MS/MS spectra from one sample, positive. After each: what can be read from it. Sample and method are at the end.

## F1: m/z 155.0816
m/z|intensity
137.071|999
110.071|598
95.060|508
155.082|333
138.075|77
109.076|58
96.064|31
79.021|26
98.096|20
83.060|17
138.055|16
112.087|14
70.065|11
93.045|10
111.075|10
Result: Ion C7H11N2O2+, likely [M+H]+ of C7H10N2O2; structure open. Confidence 0.99. Retention time: 19 s.
Candidates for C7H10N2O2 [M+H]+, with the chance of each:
  13% 3-(1-methylimidazol-4-yl)propanoic acid, Cn1cnc(CCC(=O)O)c1
  87% other
Peaks:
  95.060 C5H7N2+ (C2H4O2 lost)
  109.076 C6H9N2+ (CH2O2 lost)
  137.071 C7H9N2O+ (H2O lost)
  155.082 C7H11N2O2+ (precursor)

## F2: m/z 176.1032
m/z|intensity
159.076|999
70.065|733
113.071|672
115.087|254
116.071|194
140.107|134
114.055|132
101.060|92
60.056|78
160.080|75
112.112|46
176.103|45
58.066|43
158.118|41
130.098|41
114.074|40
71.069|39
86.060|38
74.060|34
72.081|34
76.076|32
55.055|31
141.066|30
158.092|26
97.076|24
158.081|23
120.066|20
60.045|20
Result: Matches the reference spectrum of Citrulline. Formula C6H13N3O3, ion [M+H]+, structure NC(=O)NCCCC(N)C(=O)O. Retention time: 17 s.
Peaks:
  70.065 C4H8N+ (C2H6N2O3 lost)
  86.060 C4H8NO+ (C2H6N2O2 lost)
  97.076 C5H9N2+ (CH5NO3 lost)
  113.071 C5H9N2O+ (CH5NO2 lost)
  114.055 C5H8NO2+ (CH6N2O lost)
  115.087 C5H11N2O+ (CH3NO2 lost)
  116.071 C5H10NO2+ (piece *CCCC(N)C(=O)O)
  130.098 C5H12N3O+ (CH2O2 lost)
  141.066 C6H9N2O2+ (H2O + NH3 lost)
  159.076 C6H11N2O3+ (NH3 lost)
  176.103 C6H14N3O3+ (precursor)

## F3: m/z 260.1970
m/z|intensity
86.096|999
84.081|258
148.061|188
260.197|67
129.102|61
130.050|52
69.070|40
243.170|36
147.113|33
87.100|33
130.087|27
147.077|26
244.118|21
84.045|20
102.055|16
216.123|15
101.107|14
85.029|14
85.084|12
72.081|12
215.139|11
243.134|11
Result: Ion C12H26N3O3+, likely [M+H]+ of C12H25N3O3; structure open. Likely class: Carboxylic acids and derivatives. Confidence 0.99. Retention time: 21 s.
Candidates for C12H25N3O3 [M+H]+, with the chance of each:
  17% isoleucyl-lysine, CCC(C)C(N)C(=O)NC(CCCCN)C(=O)O
  10% leucyllysine, CC(C)CC(N)C(=O)NC(CCCCN)C(=O)O
  4% H-Lys-Leu-OH, CC(C)CC(NC(=O)C(N)CCCCN)C(=O)O
  4% Lysyl-Isoleucine, CCC(C)C(NC(=O)C(N)CCCCN)C(=O)O
  65% other
Peaks:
  84.081 C5H10N+ (C7H16N2O3 lost)
  86.096 C5H12N+ (C7H14N2O3 lost)
  129.102 C6H13N2O+ (C6H13NO2 lost)
  130.050 C5H8NO3+ (C7H18N2 lost)
  260.197 C12H26N3O3+ (precursor)

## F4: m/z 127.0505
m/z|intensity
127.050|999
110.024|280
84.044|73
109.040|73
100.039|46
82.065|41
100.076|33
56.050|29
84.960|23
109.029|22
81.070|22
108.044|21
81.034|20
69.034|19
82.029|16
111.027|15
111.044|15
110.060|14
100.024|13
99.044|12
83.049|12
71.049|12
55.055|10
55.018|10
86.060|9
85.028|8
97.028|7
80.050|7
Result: Level 3: C5H6N2O2 | [M+H]+ | Thymine or isomer | Cc1cnc(O)nc1O. Retention time: 28 s.
Peaks:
  56.050 C3H6N+ (C2HNO2 lost)
  82.029 C4H4NO+ (CH3NO lost)
  84.044 C4H6NO+ (HNCO lost)
  109.040 C5H5N2O+ (H2O lost)
  110.024 C5H4NO2+ (NH3 lost)
  127.050 C5H7N2O2+ (precursor)

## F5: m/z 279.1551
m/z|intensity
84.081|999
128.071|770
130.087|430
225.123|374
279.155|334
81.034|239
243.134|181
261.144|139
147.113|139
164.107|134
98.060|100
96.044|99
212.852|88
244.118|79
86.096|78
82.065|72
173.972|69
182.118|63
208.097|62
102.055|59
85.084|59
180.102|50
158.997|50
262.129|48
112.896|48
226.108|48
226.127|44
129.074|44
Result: Ion C11H23N2O6+, likely [M+H]+ of C11H22N2O6; structure open. Confidence 0.98. Retention time: 13 s.
Candidates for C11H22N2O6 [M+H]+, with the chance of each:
  40% NC(CCCCNCC(=O)C(O)C(O)CO)C(=O)O
  23% NC(CCCCNCC1(O)OCC(O)C1O)C(=O)O
  37% other
Peaks:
  81.034 C5H5O+ (C6H18N2O5 lost)
  82.065 C5H8N+ (C6H15NO6 lost)
  84.081 C5H10N+ (C6H13NO6 lost)
  86.096 C5H12N+ (C6H11NO6 lost)
  96.044 C5H6NO+ (C6H17NO5 lost)
  98.060 C5H8NO+ (C6H15NO5 lost)
  102.055 C4H8NO2+ (C7H15NO4 lost)
  128.071 C6H10NO2+ (C5H13NO4 lost)
  130.087 C6H12NO2+ (C5H11NO4 lost)
  147.113 C6H15N2O2+ (C5H8O4 lost)
  164.107 C10H14NO+ (CH9NO5 lost)
  180.102 C10H14NO2+ (CH9NO4 lost)
  182.118 C10H16NO2+ (CH7NO4 lost)
  208.097 C11H14NO3+ (H9NO3 lost)
  225.123 C11H17N2O3+ (3 H2O lost)
  226.108 C11H16NO4+ (2 H2O + NH3 lost)
  243.134 C11H19N2O4+ (2 H2O lost)
  244.118 C11H18NO5+ (H2O + NH3 lost)
  261.144 C11H21N2O5+ (H2O lost)
  262.129 C11H20NO6+ (NH3 lost)
  279.155 C11H23N2O6+ (precursor)

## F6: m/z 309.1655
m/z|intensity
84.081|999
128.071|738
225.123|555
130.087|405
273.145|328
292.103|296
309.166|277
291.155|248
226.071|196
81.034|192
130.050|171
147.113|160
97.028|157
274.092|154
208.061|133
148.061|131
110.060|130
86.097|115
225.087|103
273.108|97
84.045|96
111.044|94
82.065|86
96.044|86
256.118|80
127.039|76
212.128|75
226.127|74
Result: Formula C12H24N2O7, ion [M+H]+. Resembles fructosyl-lysine (NC(CCCCNCC(=O)C(O)C(O)C(O)CO)C(=O)O) but not peak for peak; possibly an isomer. Retention time: 14 s.
Peaks:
  81.034 C5H5O+
  82.065 C5H8N+
  84.081 C5H10N+
  86.097 C5H12N+
  96.044 C5H6NO+
  110.060 C6H8NO+ (C6H17NO6 lost)
  111.044 C6H7O2+ (C6H18N2O5 lost)
  128.071 C6H10NO2+ (C6H15NO5 lost)
  130.087 C6H12NO2+ (C6H13NO5 lost)
  147.113 C6H15N2O2+ (C6H10O5 lost)
  212.128 C11H18NO3+ (CH7NO4 lost)
  225.123 C11H17N2O3+ (CH8O4 lost)
  256.118 C12H18NO5+ (2 H2O + NH3 lost)
  273.145 C12H21N2O5+ (2 H2O lost)
  291.155 C12H23N2O6+ (H2O lost)
  309.166 C12H25N2O7+ (precursor)

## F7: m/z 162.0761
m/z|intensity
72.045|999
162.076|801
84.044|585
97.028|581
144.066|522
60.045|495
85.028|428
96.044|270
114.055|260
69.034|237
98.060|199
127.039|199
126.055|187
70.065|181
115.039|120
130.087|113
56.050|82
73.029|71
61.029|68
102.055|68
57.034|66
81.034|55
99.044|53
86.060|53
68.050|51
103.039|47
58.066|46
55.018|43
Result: Ion formula C6H12NO4+; adduct and structure open. Confidence 1.00. Retention time: 13 s.
Peaks:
  55.018 C3H3O+ (C3H9NO3 lost)
  56.050 C3H6N+ (C3H6O4 lost)
  57.034 C3H5O+ (C3H7NO3 lost)
  58.066 C3H8N+ (C3H4O4 lost)
  60.045 C2H6NO+ (C4H6O3 lost)
  61.029 C2H5O2+ (C4H7NO2 lost)
  68.050 C4H6N+ (C2H6O4 lost)
  69.034 C4H5O+ (C2H7NO3 lost)
  70.065 C4H8N+ (C2H4O4 lost)
  72.045 C3H6NO+ (C3H6O3 lost)
  73.029 C3H5O2+ (C3H7NO2 lost)
  81.034 C5H5O+ (CH7NO3 lost)
  84.044 C4H6NO+ (C2H6O3 lost)
  85.028 C4H5O2+ (C2H7NO2 lost)
  86.060 C4H8NO+ (C2H4O3 lost)
  96.044 C5H6NO+ (CH6O3 lost)
  97.028 C5H5O2+ (CH7NO2 lost)
  98.060 C5H8NO+ (CH2O2 + H2O lost)
  99.044 C5H7O2+ (CH5NO2 lost)
  102.055 C4H8NO2+ (C2H4O2 lost)
  103.039 C4H7O3+ (C2H5NO lost)
  114.055 C5H8NO2+ (CH4O2 lost)
  115.039 C5H7O3+ (CH5NO lost)
  126.055 C6H8NO2+ (2 H2O lost)
  127.039 C6H7O3+ (H2O + NH3 lost)
  144.066 C6H10NO3+ (H2O lost)
  162.076 C6H12NO4+ (precursor)

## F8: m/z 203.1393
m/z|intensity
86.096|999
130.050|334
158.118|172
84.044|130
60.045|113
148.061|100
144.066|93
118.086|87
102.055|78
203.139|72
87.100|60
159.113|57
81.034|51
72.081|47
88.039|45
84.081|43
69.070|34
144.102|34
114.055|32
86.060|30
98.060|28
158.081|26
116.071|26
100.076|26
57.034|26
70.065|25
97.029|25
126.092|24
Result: Ion C9H19N2O3+, likely [M+H]+ of C9H18N2O3; structure open. Likely class: Carboxylic acids and derivatives. Confidence 0.94. Retention time: 25 s.
Candidates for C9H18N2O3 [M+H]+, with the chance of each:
  21% Leu-ala, CC(C)CC(N)C(=O)NC(C)C(=O)O
  6% H-ile-ala-oh, CCC(C)C(N)C(=O)NC(C)C(=O)O
  73% other
Peaks:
  60.045 C2H6NO+ (C7H13NO2 lost)
  72.081 C4H10N+ (C5H9NO3 lost)
  81.034 C5H5O+ (C4H14N2O2 lost)
  84.044 C4H6NO+ (C5H13NO2 lost)
  84.081 C5H10N+ (C4H9NO3 lost)
  86.096 C5H12N+ (C4H7NO3 lost)
  88.039 C3H6NO2+ (C6H13NO lost)
  102.055 C4H8NO2+ (C5H11NO lost)
  118.086 C5H12NO2+ (C4H7NO lost)
  130.050 C5H8NO3+ (C4H11N lost)
  144.066 C6H10NO3+ (C3H9N lost)
  158.118 C8H16NO2+ (CH3NO lost)
  159.113 C7H15N2O2+ (C2H4O lost)
  203.139 C9H19N2O3+ (precursor)

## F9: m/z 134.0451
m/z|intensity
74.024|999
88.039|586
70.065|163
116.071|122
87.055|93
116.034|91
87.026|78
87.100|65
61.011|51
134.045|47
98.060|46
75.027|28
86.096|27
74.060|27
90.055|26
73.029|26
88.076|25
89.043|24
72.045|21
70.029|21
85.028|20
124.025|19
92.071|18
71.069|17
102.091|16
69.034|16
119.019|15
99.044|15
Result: C4H7NO4, seen as [M+H]+; assigned to Aspartic acid, NC(CC(=O)O)C(=O)O. Likely class: Carboxylic acids and derivatives. Confidence 0.95. Retention time: 18 s.
Candidates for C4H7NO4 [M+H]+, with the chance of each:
  95% Aspartic acid, NC(CC(=O)O)C(=O)O
  5% other
Peaks:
  74.024 C2H4NO2+ (C2H4O2 lost)
  88.039 C3H6NO2+ (CH2O2 lost)
  116.034 C4H6NO3+ (H2O lost)
  134.045 C4H8NO4+ (precursor)

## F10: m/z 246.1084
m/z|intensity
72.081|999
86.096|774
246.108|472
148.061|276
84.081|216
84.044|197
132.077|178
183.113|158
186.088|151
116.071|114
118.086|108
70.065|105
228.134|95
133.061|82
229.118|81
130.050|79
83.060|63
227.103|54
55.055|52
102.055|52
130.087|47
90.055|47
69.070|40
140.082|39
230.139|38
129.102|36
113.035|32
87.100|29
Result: Ion formula C9H16N3O5+; adduct and structure open. Confidence 0.96. Retention time: 19 s.
Peaks:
  55.055 C4H7+ (C5H9N3O5 lost)
  69.070 C5H9+ (C4H7N3O5 lost)
  70.065 C4H8N+ (C5H8N2O5 lost)
  72.081 C4H10N+ (C5H6N2O5 lost)
  83.060 C4H7N2+ (C5H9NO5 lost)
  84.044 C4H6NO+ (C5H10N2O4 lost)
  84.081 C5H10N+ (C4H6N2O5 lost)
  86.096 C5H12N+ (C4H4N2O5 lost)
  90.055 C3H8NO2+ (C6H8N2O3 lost)
  102.055 C4H8NO2+ (C5H8N2O3 lost)
  116.071 C5H10NO2+ (C4H6N2O3 lost)
  118.086 C5H12NO2+ (C4H4N2O3 lost)
  130.050 C5H8NO3+ (C4H8N2O2 lost)
  130.087 C6H12NO2+ (C3H4N2O3 lost)
  132.077 C4H10N3O2+ (C5H6O3 lost)
  133.061 C4H9N2O3+ (C5H7NO2 lost)
  148.061 C5H10NO4+ (C4H6N2O lost)
  186.088 C7H12N3O3+ (C2H4O2 lost)
  246.108 C9H16N3O5+ (precursor)

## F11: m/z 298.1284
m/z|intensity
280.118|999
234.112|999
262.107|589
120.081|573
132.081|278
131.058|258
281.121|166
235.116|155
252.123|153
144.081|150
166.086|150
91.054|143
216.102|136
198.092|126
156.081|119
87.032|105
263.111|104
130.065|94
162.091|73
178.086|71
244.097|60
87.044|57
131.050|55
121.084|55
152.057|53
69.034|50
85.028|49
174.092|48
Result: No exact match. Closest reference: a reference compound, O=CC(NC(Cc1ccccc1)C(=O)O)C(O)C(O)C(O)CO ([M+H]+ 328.1391), shifted by -30.0106 (-CH2O). Formula C14H19NO6, [M+H]+. The link is tentative. Retention time: 30 s.
Peaks:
  69.034 C4H5O+
  85.028 C4H5O2+
  87.044 C4H7O2+
  91.054 C7H7+
  120.081 C8H10N+ (C6H10O6 lost)
  130.065 C9H8N+ (C5H12O6 lost)
  131.050 C9H7O+ (C5H13NO5 lost)
  132.081 C9H10N+ (C5H10O6 lost)
  144.081 C10H10N+ (C4H10O6 lost)
  156.081 C11H10N+ (C3H10O6 lost)
  162.091 C10H12NO+ (C4H8O5 lost)
  166.086 C9H12NO2+ (C5H8O4 lost)
  174.092 C11H12NO+ (C3H8O5 lost)
  178.086 C10H12NO2+ (C4H8O4 lost)
  198.092 C13H12NO+ (CH8O5 lost)
  216.102 C13H14NO2+ (CH6O4 lost)
  234.112 C13H16NO3+ (CH2O2 + H2O lost)
  244.097 C14H14NO3+ (3 H2O lost)
  252.123 C13H18NO4+ (CH2O2 lost)
  262.107 C14H16NO4+ (2 H2O lost)
  280.118 C14H18NO5+ (H2O lost)

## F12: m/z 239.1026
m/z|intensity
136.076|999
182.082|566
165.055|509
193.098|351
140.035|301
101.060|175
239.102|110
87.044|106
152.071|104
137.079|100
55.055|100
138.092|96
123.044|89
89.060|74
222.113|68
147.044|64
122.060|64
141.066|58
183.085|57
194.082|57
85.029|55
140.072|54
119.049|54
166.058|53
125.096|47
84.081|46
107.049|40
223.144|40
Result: C11H14N2O4, [M+H]+: Gly-Tyr or an isomer (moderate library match). NCC(=O)NC(Cc1ccc(O)cc1)C(=O)O. Class: Organic acids and derivatives > Carboxylic acids and derivatives. Retention time: 26 s.
Peaks:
  84.081 C5H10N+ (C6H5NO4 lost)
  119.049 C8H7O+ (C3H8N2O3 lost)
  123.044 C7H7O2+ (C4H8N2O2 lost)
  136.076 C8H10NO+ (C3H5NO3 lost)
  140.035 C6H6NO3+ (C5H9NO lost)
  140.072 C7H10NO2+ (C4H5NO2 lost)
  147.044 C9H7O2+ (C2H8N2O2 lost)
  165.055 C9H9O3+ (C2H6N2O lost)
  182.082 C9H12NO3+ (C2H3NO lost)
  193.098 C10H13N2O2+ (CH2O2 lost)
  194.082 C10H12NO3+ (CH3NO lost)
  239.102 C11H15N2O4+ (precursor)

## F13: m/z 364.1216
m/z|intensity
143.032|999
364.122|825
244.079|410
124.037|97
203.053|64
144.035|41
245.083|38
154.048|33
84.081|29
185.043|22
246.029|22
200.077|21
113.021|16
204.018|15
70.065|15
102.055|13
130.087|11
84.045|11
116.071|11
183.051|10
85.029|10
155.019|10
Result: Ion C12H23NNaO10+, likely [M+Na]+ of C12H23NO10; structure open. Confidence 0.98. Retention time: 17 s.
Peaks:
  124.037 C4H7NNaO2+
  143.032 C4H8NaO4+
  203.053 C6H12NaO6+ (C6H11NO4 lost)
  244.079 C8H15NNaO6+ (C4H8O4 lost)
  364.122 C12H23NNaO10+ (precursor)

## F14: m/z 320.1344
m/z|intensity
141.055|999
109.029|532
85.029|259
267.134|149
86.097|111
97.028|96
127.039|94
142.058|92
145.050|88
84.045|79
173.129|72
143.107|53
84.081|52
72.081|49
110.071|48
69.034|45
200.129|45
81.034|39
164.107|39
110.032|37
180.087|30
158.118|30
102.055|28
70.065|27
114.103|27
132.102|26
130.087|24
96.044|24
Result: Ion C13H22NO8+, likely [M+NH4]+ of C13H18O8; structure open. Likely class: Organooxygen compounds. Confidence 0.95. Retention time: 28 s.
Candidates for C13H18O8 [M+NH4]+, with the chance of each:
  26% Methoxybenzenediol + O-Hex, COc1cc(O)ccc1OC1OC(CO)C(O)C(O)C1O
  13% COc1cc(O)cc(OC2OC(CO)C(O)C(O)C2O)c1
  12% Tachioside, COc1cc(OC2OC(CO)C(O)C(O)C2O)ccc1O
  7% COc1ccc(O)c(OC2OC(CO)C(O)C(O)C2O)c1
  6% COc1c(O)cccc1OC1OC(CO)C(O)C(O)C1O
  36% other
Peaks:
  69.034 C4H5O+
  85.029 C4H5O2+
  97.028 C5H5O2+
  109.029 C6H5O2+
  127.039 C6H7O3+ (C7H15NO5 lost)
  141.055 C7H9O3+ (C6H13NO5 lost)
  143.107 C8H15O2+ (C5H7NO6 lost)
  145.050 C6H9O4+ (C7H13NO4 lost)
  200.129 C10H18NO3+ (C3H4O5 lost)

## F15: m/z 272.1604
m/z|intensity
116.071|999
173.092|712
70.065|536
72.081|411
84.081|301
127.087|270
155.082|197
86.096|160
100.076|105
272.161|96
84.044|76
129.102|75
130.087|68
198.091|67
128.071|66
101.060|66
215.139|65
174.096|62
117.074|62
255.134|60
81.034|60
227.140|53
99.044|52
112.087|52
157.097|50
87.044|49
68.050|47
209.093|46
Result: Ion C12H22N3O4+, likely [M+H]+ of C12H21N3O4; structure open. Confidence 0.96. Retention time: 32 s.
Candidates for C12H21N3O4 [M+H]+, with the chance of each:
  18% Val-Gly-Pro, CC(C)C(N)C(=O)NCC(=O)N1CCCC1C(=O)O
  7% Gly-Val-Pro, CC(C)C(NC(=O)CN)C(=O)N1CCCC1C(=O)O
  75% other
Peaks:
  68.050 C4H6N+
  70.065 C4H8N+
  72.081 C4H10N+
  81.034 C5H5O+ (C7H17N3O3 lost)
  84.044 C4H6NO+ (C8H16N2O3 lost)
  84.081 C5H10N+ (C7H12N2O4 lost)
  86.096 C5H12N+ (C7H10N2O4 lost)
  87.044 C4H7O2+ (C8H15N3O2 lost)
  99.044 C5H7O2+ (C7H15N3O2 lost)
  100.076 C5H10NO+ (C7H12N2O3 lost)
  101.060 C5H9O2+ (C7H13N3O2 lost)
  112.087 C5H10N3+ (C7H12O4 lost)
  116.071 C5H10NO2+ (C7H12N2O2 lost)
  127.087 C6H11N2O+ (C6H11NO3 lost)
  128.071 C6H10NO2+ (C6H12N2O2 lost)
  129.102 C6H13N2O+ (C6H9NO3 lost)
  130.087 C6H12NO2+ (C6H10N2O2 lost)
  155.082 C7H11N2O2+ (C5H11NO2 lost)
  157.097 C7H13N2O2+ (C5H9NO2 lost)
  173.092 C7H13N2O3+ (C5H9NO lost)
  209.093 C10H13N2O3+ (C2H9NO lost)
  215.139 C10H19N2O3+ (C2H3NO lost)
  227.140 C11H19N2O3+ (CH3NO lost)
  255.134 C12H19N2O4+ (NH3 lost)
  272.161 C12H22N3O4+ (precursor)

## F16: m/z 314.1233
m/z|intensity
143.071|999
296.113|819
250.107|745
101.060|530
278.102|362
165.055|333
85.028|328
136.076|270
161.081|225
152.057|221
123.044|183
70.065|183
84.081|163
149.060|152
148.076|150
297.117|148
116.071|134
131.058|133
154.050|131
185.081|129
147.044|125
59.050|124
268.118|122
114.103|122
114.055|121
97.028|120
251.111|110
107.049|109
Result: Ion C14H20NO7+, likely [M+H]+ of C14H19NO7; structure open. Confidence 0.96. Retention time: 24 s.
Peaks:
  59.050 C3H7O+
  70.065 C4H8N+
  84.081 C5H10N+
  85.028 C4H5O2+
  97.028 C5H5O2+
  101.060 C5H9O2+
  107.049 C7H7O+
  114.055 C5H8NO2+
  116.071 C5H10NO2+ (C9H10O5 lost)
  123.044 C7H7O2+ (C7H13NO5 lost)
  136.076 C8H10NO+ (C6H10O6 lost)
  143.071 C7H11O3+ (C7H9NO4 lost)
  147.044 C9H7O2+ (C5H13NO5 lost)
  148.076 C9H10NO+ (C5H10O6 lost)
  149.060 C9H9O2+ (C5H11NO5 lost)
  154.050 C7H8NO3+ (C7H12O4 lost)
  161.081 C7H13O4+ (C7H7NO3 lost)
  165.055 C9H9O3+ (C5H11NO4 lost)
  185.081 C9H13O4+ (C5H7NO3 lost)
  250.107 C13H16NO4+ (CH2O2 + H2O lost)
  268.118 C13H18NO5+ (CH2O2 lost)
  278.102 C14H16NO5+ (2 H2O lost)
  296.113 C14H18NO6+ (H2O lost)

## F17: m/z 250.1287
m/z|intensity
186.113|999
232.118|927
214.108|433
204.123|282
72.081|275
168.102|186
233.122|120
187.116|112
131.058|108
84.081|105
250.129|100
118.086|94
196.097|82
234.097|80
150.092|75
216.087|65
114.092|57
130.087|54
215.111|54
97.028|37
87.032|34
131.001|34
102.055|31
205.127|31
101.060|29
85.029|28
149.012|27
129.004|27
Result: Ion C10H20NO6+, likely [M+H]+ of C10H19NO6; structure open. Confidence 0.99. Retention time: 18 s.
Candidates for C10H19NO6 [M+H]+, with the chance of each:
  14% CC(C)C(NCC1(O)OCC(O)C1O)C(=O)O (in silico)
  13% CC(C)C(NCC(=O)C(O)C(O)CO)C(=O)O
  4% O=C(O)CCCCNCC1(O)OCC(O)C1O
  69% other
Peaks:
  72.081 C4H10N+ (C6H10O6 lost)
  84.081 C5H10N+ (C5H10O6 lost)
  114.092 C6H12NO+ (C4H8O5 lost)
  118.086 C5H12NO2+ (C5H8O4 lost)
  130.087 C6H12NO2+ (C4H8O4 lost)
  150.092 C9H12NO+ (CH8O5 lost)
  168.102 C9H14NO2+ (CH6O4 lost)
  186.113 C9H16NO3+ (CH2O2 + H2O lost)
  196.097 C10H14NO3+ (3 H2O lost)
  204.123 C9H18NO4+ (CH2O2 lost)
  214.108 C10H16NO4+ (2 H2O lost)
  216.087 C9H14NO5+ (CH6O lost)
  232.118 C10H18NO5+ (H2O lost)
  234.097 C9H16NO6+ (CH4 lost)
  250.129 C10H20NO6+ (precursor)

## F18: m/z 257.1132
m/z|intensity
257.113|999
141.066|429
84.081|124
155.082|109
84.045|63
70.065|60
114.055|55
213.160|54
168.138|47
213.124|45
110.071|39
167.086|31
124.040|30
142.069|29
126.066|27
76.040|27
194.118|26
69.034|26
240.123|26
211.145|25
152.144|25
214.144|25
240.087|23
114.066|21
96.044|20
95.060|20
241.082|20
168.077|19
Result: Ion C11H17N2O5+, likely [M+H]+ of C11H16N2O5; structure open. Confidence 0.75. Retention time: 19 s.
Peaks:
  69.034 C4H5O+ (C7H12N2O4 lost)
  70.065 C4H8N+ (C7H9NO5 lost)
  76.040 C2H6NO2+ (C9H11NO3 lost)
  84.045 C4H6NO+ (C7H11NO4 lost)
  84.081 C5H10N+ (C6H7NO5 lost)
  95.060 C5H7N2+ (C6H10O5 lost)
  96.044 C5H6NO+ (C6H11NO4 lost)
  114.055 C5H8NO2+ (C6H9NO3 lost)
  124.040 C6H6NO2+ (C5H11NO3 lost)
  141.066 C6H9N2O2+ (C5H8O3 lost)
  155.082 C7H11N2O2+ (C4H6O3 lost)
  213.124 C10H17N2O3+ (CO2 lost)
  240.087 C11H14NO5+ (NH3 lost)
  241.082 C10H13N2O5+ (CH4 lost)
  257.113 C11H17N2O5+ (precursor)

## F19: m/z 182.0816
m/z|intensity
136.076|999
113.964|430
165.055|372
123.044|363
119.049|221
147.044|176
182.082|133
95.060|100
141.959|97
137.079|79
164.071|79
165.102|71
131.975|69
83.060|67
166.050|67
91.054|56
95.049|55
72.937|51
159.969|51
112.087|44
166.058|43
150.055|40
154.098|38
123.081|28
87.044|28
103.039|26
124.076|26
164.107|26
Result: Ion formula C9H12NO3+; adduct and structure open. Likely class: Carboxylic acids and derivatives. Possibly formed in the source. Confidence 1.00. Retention time: 27 s.
Peaks:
  91.054 C7H7+ (C2H5NO3 lost)
  95.049 C6H7O+ (C3H5NO2 lost)
  119.049 C8H7O+ (CH5NO2 lost)
  123.044 C7H7O2+ (C2H5NO lost)
  136.076 C8H10NO+ (CH2O2 lost)
  147.044 C9H7O2+ (H2O + NH3 lost)
  150.055 C8H8NO2+ (CH4O lost)
  164.071 C9H10NO2+ (H2O lost)
  165.055 C9H9O3+ (NH3 lost)
  166.050 C8H8NO3+ (CH4 lost)
  182.082 C9H12NO3+ (precursor)

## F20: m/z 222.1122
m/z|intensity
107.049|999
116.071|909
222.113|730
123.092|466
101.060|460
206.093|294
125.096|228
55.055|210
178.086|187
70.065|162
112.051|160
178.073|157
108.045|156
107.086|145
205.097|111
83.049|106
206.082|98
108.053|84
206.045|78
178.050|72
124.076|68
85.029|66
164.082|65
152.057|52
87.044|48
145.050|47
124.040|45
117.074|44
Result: Ion C12H16NO3+, likely [M+H]+ of C12H15NO3; structure open. Confidence 0.91. Retention time: 26 s.
Peaks:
  55.055 C4H7+ (C8H9NO3 lost)
  70.065 C4H8N+ (C8H8O3 lost)
  83.049 C5H7O+ (C7H9NO2 lost)
  85.029 C4H5O2+ (C8H11NO lost)
  87.044 C4H7O2+ (C8H9NO lost)
  101.060 C5H9O2+ (C7H7NO lost)
  107.049 C7H7O+ (C5H9NO2 lost)
  107.086 C8H11+ (C4H5NO3 lost)
  108.045 C6H6NO+ (C6H10O2 lost)
  116.071 C5H10NO2+ (C7H6O lost)
  124.040 C6H6NO2+ (C6H10O lost)
  124.076 C7H10NO+ (C5H6O2 lost)
  125.096 C8H13O+ (C4H3NO2 lost)
  178.050 C9H8NO3+ (C3H8 lost)
  178.086 C10H12NO2+ (C2H4O lost)
  206.082 C11H12NO3+ (CH4 lost)
  222.113 C12H16NO3+ (precursor)

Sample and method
Organism: Homo sapiens
MS platform: Q Exactive
Study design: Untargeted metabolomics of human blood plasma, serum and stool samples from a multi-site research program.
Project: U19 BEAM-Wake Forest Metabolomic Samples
